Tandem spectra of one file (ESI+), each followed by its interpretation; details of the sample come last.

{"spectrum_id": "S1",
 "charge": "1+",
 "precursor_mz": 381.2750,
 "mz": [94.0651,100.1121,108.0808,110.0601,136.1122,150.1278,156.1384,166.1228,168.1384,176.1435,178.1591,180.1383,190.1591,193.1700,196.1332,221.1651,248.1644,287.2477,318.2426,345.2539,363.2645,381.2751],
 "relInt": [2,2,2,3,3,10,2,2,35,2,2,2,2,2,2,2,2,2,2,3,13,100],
 "label": ["C6H8N+","C6H14N+","C7H10N+","C6H8NO+","C9H14N+","C10H16N+","C9H18NO+","C10H16NO+","C10H18NO+","C12H18N+","C12H20N+","C11H18NO+","C13H20N+ loss of C8H17NO4","C12H21N2+ loss of C9H16O4","C11H18NO2+ loss of C10H19NO2","C13H21N2O+ loss of C8H16O3","C15H22NO2+ loss of C6H15NO2","C19H31N2+ loss of C2H6O4","C20H32NO2+ loss of CH5NO2","C21H33N2O2+ loss of 2 H2O","C21H35N2O3+ loss of H2O","C21H37N2O4+ precursor"]}
Result: C21H37N2O4+; most likely C21H36N2O4 as [M+H]+. No structure assigned. Elutes at 3.5 min.

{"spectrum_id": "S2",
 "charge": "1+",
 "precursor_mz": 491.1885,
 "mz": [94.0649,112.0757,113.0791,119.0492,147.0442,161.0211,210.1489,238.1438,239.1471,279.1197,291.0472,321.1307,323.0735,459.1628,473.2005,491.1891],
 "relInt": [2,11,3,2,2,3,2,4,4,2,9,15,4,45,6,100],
 "label": ["","","","","C9H7O2+","C7H6NaO3+","","","","","C12H12NaO7+","C15H22NaO6+ loss of C8H10O4","C13H16NaO8+ loss of C10H16O2","C22H28NaO9+ loss of CH4O","","C23H32NaO10+ precursor"]}
Result: C23H32NaO10+; most likely C23H32O10 as [M+Na]+. No structure assigned. Elutes at 3.6 min.

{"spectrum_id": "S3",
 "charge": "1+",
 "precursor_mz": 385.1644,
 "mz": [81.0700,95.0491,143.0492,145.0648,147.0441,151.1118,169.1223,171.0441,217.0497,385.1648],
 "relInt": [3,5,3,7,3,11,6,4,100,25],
 "label": ["","C6H7O+","","C10H9O+","","C10H15O+","C10H17O2+","","C12H9O4+ loss of C10H16O2","C22H25O6+ precursor"]}
Result: Ion formula C22H25O6+; adduct and structure open. Elutes at 3.8 min.

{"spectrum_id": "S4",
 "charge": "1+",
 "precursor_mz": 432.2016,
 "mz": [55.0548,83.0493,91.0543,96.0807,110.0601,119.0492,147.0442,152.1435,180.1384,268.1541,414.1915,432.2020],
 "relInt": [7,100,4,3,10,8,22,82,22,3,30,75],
 "label": ["C4H7+","C5H7O+","","","C6H8NO+","C8H7O+","C9H7O2+","C10H18N+","C11H18NO+","","C23H28NO6+ loss of H2O","C23H30NO7+ precursor"]}
Result: The ion is best explained as C23H30NO7+. Elutes at 4.0 min.

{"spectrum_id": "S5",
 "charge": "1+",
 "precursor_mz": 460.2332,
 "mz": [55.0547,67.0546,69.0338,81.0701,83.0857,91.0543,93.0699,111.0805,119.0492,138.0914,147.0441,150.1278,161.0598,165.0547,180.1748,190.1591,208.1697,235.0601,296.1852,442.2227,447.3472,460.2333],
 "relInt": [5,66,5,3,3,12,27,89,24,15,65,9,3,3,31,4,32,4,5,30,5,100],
 "label": ["C4H7+","C5H7+","C4H5O+","","","C7H7+","C7H9+","C7H11O+","C8H7O+","C8H12NO+","C9H7O2+","C10H16N+","","","C12H22N+","C13H20N+","C13H22NO+","C12H11O5+","C16H26NO4+ loss of C9H8O3","C25H32NO6+ loss of H2O","","C25H34NO7+ precursor"]}
Result: Best formula C25H33NO7 as [M+H]+; not identified further. Elutes at 4.4 min.

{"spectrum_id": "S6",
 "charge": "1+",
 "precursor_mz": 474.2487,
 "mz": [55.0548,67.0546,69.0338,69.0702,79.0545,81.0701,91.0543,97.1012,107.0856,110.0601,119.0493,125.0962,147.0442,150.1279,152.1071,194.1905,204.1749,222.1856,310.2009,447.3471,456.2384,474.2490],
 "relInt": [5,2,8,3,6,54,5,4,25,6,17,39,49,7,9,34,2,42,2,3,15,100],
 "label": ["C4H7+","C5H7+","C4H5O+","C5H9+","C6H7+","C6H9+","C7H7+","C7H13+","C8H11+","C6H8NO+","C8H7O+","C8H13O+","C9H7O2+","C10H16N+","C9H14NO+","C13H24N+","C14H22N+","C14H24NO+","C17H28NO4+ loss of C9H8O3","","C26H34NO6+ loss of H2O","C26H36NO7+ precursor"]}
Result: Tentative composition C26H36NO7+. Elutes at 4.7 min.

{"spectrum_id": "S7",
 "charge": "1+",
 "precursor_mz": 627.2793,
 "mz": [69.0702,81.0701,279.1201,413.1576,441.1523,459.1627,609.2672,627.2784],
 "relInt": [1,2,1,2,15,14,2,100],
 "label": ["C5H9+","C6H9+","C13H20NaO5+","","","","C32H42NaO10+ loss of H2O","C32H44NaO11+ precursor"]}
Result: C32H44NaO11+; most likely C32H44O11 as [M+Na]+. No structure assigned. Likely class: Prenol lipids. Elutes at 5.1 min.

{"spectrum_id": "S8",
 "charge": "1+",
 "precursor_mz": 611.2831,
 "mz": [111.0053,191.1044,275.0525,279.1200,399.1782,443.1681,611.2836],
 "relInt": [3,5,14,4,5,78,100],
 "label": ["","C10H16NaO2+","C12H12NaO6+","C13H20NaO5+","C21H28NaO6+","","C32H44NaO10+ precursor"]}
Result: C32H44NaO10+; most likely C32H44O10 as [M+Na]+. No structure assigned. Elutes at 5.1 min.

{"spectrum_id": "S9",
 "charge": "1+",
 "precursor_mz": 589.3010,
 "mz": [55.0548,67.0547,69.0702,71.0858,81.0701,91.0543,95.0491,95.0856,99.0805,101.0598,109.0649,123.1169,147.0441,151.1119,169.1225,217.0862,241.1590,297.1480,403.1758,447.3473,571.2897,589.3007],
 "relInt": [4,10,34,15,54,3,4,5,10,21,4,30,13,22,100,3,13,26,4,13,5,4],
 "label": ["C4H7+","C5H7+","C5H9+","C5H11+","C6H9+","","","C7H11+","C6H11O+","C5H9O2+","","C9H15+","C9H7O2+","C10H15O+","C10H17O2+","","C17H21O+","C19H21O3+","C22H27O7+ loss of C10H18O3","","C32H43O9+ loss of H2O","C32H45O10+ precursor"]}
Result: Ion formula C32H45O10+; adduct and structure open. Another ion of the same compound would help confirm this. Elutes at 5.1 min.

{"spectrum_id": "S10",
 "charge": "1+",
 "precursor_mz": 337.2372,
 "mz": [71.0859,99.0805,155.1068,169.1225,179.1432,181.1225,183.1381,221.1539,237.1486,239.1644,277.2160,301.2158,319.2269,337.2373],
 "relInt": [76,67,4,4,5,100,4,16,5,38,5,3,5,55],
 "label": ["C5H11+","C6H11O+","","","C12H19O+ loss of C8H14O3","C11H17O2+ loss of C9H16O2","C11H19O2+ loss of C9H14O2","C14H21O2+ loss of C6H12O2","C14H21O3+ loss of C6H12O","C14H23O3+ loss of C6H10O","C18H29O2+ loss of C2H4O2","","C20H31O3+ loss of H2O","C20H33O4+ precursor"]}
Result: Ion formula C20H33O4+; adduct and structure open. Elutes at 5.4 min.

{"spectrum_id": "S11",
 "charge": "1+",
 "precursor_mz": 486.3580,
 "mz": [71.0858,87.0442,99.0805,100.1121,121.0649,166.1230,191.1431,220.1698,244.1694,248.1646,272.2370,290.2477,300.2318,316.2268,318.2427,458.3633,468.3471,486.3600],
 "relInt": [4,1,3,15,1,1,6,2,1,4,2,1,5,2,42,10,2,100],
 "label": ["C5H11+","","C6H11O+","C6H14N+","","","C13H19O+","C14H22NO+","","C15H22NO2+","","","C20H30NO+ loss of C10H18O3","","C20H32NO2+ loss of C10H16O2","C29H48NO3+ loss of CO","","C30H48NO4+ precursor"]}
Result: Ion formula C30H48NO4+; adduct and structure open. Elutes at 5.8 min.

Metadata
Source: Methylobacter tundripaludum
Instrument: Q-Exactive
Preparation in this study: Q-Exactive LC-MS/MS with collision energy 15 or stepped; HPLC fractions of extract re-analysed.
Study design: Non-targeted MS/MS screening of natural products from the methanotroph Methylobacter tundripaludum. Wild type, a knockout mutant and 15N-labelled cultures were analysed, along with chromatographic fractions for structure elucidation.
Method: stepped collision energy
Title: Methylobacter Natural Product Discovery
Keywords: Natural Products, Mass spectrometry, MS/MS, Discovery
